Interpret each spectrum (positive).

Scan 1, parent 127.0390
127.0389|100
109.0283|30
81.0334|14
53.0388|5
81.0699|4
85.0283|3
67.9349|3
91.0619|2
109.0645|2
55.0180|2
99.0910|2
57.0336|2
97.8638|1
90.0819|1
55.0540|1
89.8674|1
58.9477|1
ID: Ion formula C6H7O3+; adduct and structure open. Class: Phenols. (p = 1.00). RT 142 s.
Fragment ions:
  127.0389 precursor
  109.0283 C6H5O2+ (loss of H2O)
  85.0283 C4H5O2+ (loss of C2H2O)
  81.0334 C5H5O+ (loss of CH2O2)
  57.0336 C3H5O+ (loss of C3H2O2)
  55.0540 C4H7+ (loss of C2O3)
  55.0180 C3H3O+ (loss of C3H4O2)
  53.0388 C4H5+ (loss of C2H2O3)

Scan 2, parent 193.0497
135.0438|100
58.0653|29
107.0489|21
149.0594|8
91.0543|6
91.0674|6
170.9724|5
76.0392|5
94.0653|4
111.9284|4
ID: Ion formula C10H9O4+; adduct and structure open. (p = 0.95). RT 139 s.
Fragment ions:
  149.0594 C9H9O2+ (loss of CO2)
  135.0438 C8H7O2+ (loss of C2H2O2)
  107.0489 C7H7O+ (loss of C3H2O3)
  91.0543 C7H7+ (loss of C3H2O4)

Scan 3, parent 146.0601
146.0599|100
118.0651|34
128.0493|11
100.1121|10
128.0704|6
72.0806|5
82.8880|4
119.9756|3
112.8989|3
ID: Ion formula C9H8NO+; adduct and structure open. (p = 1.00). RT 136 s.
Fragment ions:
  146.0599 precursor
  128.0493 C9H6N+ (loss of H2O)
  118.0651 C8H8N+ (loss of CO)

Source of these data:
Mass spectrometer: Q Exactive
Study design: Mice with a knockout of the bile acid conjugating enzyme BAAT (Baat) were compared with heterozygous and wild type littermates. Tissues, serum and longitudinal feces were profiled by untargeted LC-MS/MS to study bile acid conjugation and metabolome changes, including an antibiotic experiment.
Run type: blank
Project: BAAT knockout mouse metabolome
Accession: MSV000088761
